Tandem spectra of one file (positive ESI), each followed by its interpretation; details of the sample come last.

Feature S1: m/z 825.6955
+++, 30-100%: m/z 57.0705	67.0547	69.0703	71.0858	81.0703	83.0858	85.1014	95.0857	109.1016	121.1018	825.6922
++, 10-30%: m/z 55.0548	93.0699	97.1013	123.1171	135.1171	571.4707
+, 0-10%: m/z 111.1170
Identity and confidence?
Best ion formula, uncertain: C51H94NaO6+. Elutes at 762 s.
Annotated peaks: 825.6922: precursor; 135.1171: C10H15+; 123.1171: C9H15+; 121.1018: C9H13+; 111.1170: C8H15+; 109.1016: C8H13+; 97.1013: C7H13+; 95.0857: C7H11+; 93.0699: C7H9+; 85.1014: C6H13+; 83.0858: C6H11+; 81.0703: C6H9+; 71.0858: C5H11+; 69.0703: C5H9+; 67.0547: C5H7+; 57.0705: C4H9+; 55.0548: C4H7+

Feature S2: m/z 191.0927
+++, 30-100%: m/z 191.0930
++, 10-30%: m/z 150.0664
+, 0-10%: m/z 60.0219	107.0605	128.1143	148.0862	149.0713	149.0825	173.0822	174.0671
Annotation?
Composition C9H11N4O+; not identified further. Elutes at 181 s.
Annotated peaks: 191.0930: precursor; 174.0671: C9H8N3O+ (loss of NH3); 173.0822: C9H9N4+ (loss of H2O); 150.0664: C7H8N3O+ (loss of C2H3N); 149.0825: C7H9N4+ (loss of C2H2O); 149.0713: C8H9N2O+ (loss of CH2N2); 148.0862: C8H10N3+ (loss of HNCO); 107.0605: C6H7N2+ (loss of C3H4N2O)

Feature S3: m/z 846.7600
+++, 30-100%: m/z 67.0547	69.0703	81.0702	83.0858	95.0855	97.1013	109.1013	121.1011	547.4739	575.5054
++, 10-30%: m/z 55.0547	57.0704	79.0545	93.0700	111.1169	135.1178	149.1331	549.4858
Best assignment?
Likely formula C53H96O6 ([M+NH4]+, ion C53H100NO6+). Likely class: Glycerolipids. Elutes at 785 s.
Annotated peaks: 575.5054: C37H67O4+; 549.4858: C35H65O4+; 547.4739: C35H63O4+; 149.1331: C11H17+; 135.1178: C10H15+; 121.1011: C9H13+; 111.1169: C8H15+; 109.1013: C8H13+; 97.1013: C7H13+; 95.0855: C7H11+; 93.0700: C7H9+; 83.0858: C6H11+; 81.0702: C6H9+; 79.0545: C6H7+; 69.0703: C5H9+; 67.0547: C5H7+; 57.0704: C4H9+; 55.0547: C4H7+

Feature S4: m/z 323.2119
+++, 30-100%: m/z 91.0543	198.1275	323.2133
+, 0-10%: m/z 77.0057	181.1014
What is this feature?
Composition C21H27N2O+; not identified further. Likely class: Benzene and substituted derivatives. Elutes at 152 s.
Annotated peaks: 323.2133: precursor; 198.1275: C14H16N+ (loss of C7H11NO); 181.1014: C14H13+ (loss of C7H14N2O); 91.0543: C7H7+

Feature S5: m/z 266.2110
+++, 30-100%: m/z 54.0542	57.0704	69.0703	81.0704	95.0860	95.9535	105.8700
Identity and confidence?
Composition C16H28NO2+; not identified further. Elutes at 633 s.
Annotated peaks: 95.0860: C7H11+ (loss of C9H17NO2); 81.0704: C6H9+ (loss of C10H19NO2); 69.0703: C5H9+ (loss of C11H19NO2); 57.0704: C4H9+

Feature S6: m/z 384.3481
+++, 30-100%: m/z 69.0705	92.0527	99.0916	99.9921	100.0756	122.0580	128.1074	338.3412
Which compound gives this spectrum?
Composition C23H46NO3+; not identified further. Elutes at 170 s.
Annotated peaks: 338.3412: C22H44NO+ (loss of CH2O2); 128.1074: C7H14NO+; 100.0756: C5H10NO+; 69.0705: C5H9+

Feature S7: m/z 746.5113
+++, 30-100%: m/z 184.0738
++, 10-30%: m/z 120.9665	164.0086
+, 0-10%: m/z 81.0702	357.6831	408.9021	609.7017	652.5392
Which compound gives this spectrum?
Precursor ion composition C43H73NO7P+; no structure assigned. Elutes at 155 s.
Annotated peaks: 184.0738: C5H15NO4P+; 81.0702: C6H9+

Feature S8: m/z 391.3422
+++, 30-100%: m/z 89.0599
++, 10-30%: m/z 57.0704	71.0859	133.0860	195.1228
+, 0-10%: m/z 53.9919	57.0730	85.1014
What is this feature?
Likely formula C22H46O5 ([M+H]+, ion C22H47O5+). Likely class: Organooxygen compounds. Elutes at 648 s.
Annotated peaks: 195.1228: C8H19O5+ (loss of C14H28); 85.1014: C6H13+; 71.0859: C5H11+; 57.0704: C4H9+
Ranked candidates for C22H46O5 [M+H]+: 0.54 2-[2-[2-(2-tetradecoxyethoxy)ethoxy]ethoxy]ethanol, CCCCCCCCCCCCCCOCCOCCOCCOCCO; 0.46 not listed

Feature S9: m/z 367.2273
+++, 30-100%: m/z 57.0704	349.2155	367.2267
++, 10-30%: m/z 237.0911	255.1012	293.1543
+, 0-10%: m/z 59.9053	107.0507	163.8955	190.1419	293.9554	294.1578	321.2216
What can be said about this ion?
Composition C24H31O3+; not identified further. Elutes at 648 s.
Annotated peaks: 367.2267: precursor; 349.2155: C24H29O2+ (loss of H2O); 321.2216: C23H29O+ (loss of CH2O2); 293.1543: C20H21O2+ (loss of C4H10O); 255.1012: C16H15O3+ (loss of C8H16); 237.0911: C16H13O2+ (loss of C8H18O); 57.0704: C4H9+

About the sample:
Acquired on: Q Exactive
Run details: run type: blank
Data set: ABX 3D Mouse Plates 22-28
